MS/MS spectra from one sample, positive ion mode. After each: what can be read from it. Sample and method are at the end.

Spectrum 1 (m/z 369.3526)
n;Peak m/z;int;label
1;81.0719;103;
2;93.0723;99;
3;95.0866;282;C7H11+
4;105.0711;180;C8H9+
5;107.0863;167;C8H11+
6;109.1020;286;C8H13+
7;119.0872;192;
8;123.1173;152;C9H15+
9;133.1012;170;C10H13+
10;135.1172;260;C10H15+
11;147.1177;999;C11H15+
12;148.1222;119;
13;149.1321;203;C11H17+
14;161.1326;671;C12H17+
15;162.1387;91;
16;175.1484;243;C13H19+
17;215.1800;132;C16H23+
18;369.3512;343;precursor
ID: Ion formula C27H45+; adduct and structure open. Estimated probability 1.00. Eluted at 10.5 min.

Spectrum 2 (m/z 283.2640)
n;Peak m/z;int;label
1;69.0691;274;C5H9+
2;83.0862;565;C6H11+
3;88.0766;378;
4;93.0699;303;C7H9+
5;95.0861;318;C7H11+
6;97.0641;497;C6H9O+
7;97.1024;437;C7H13+
8;102.0905;366;
9;107.0865;616;C8H11+
10;111.1165;443;C8H15+
11;123.1140;244;
12;130.1244;387;
13;135.1176;999;C10H15+
14;139.1122;351;C9H15O+
15;177.1618;229;
16;247.2430;277;C18H31+ loss of 2 H2O
ID: Ion formula C18H35O2+; adduct and structure open. Estimated probability 0.99. Eluted at 8.4 min.

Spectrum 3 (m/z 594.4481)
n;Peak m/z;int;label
1;104.1073;257;C5H14NO+
2;125.0014;39;
3;184.0748;999;C5H15NO4P+
4;185.0735;67;
5;258.1075;45;
6;426.3274;41;
7;576.4431;66;
8;591.3868;31;
9;592.4709;45;
10;594.4485;543;precursor
ID: LPC 23:0, C31H64NO7P, [M+H]+; lysophosphatidylcholine by its class-specific fragments. Eluted at 8.8 min.

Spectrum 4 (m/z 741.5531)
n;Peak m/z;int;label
1;86.0961;72;C5H12N+
2;146.9833;152;
3;158.9640;130;
4;164.0092;66;C2H8NNaO4P+
5;184.0751;82;
6;200.9537;60;
7;226.9518;192;
8;313.2756;85;
9;362.9248;60;
10;558.4868;927;C34H65NNaO3+
11;559.4907;287;
12;560.4877;77;
13;599.5029;227;
14;600.5148;84;C35H71NO4P+
15;682.4783;999;C36H70NNaO7P+ loss of C3H9N
16;683.4848;431;
17;684.4865;104;
18;741.5503;555;precursor
ID: Likely formula C39H79N2O7P ([M+Na]+, ion C39H79N2NaO7P+). Estimated probability 0.91. Eluted at 12.2 min.

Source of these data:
Organism: Mus musculus
Mass spectrometer: impact
Preparation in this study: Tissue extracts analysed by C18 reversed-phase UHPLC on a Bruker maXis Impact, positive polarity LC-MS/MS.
Sample: material: vagina; method: C18 RP-UHPLC positive maXis Impact
MassIVE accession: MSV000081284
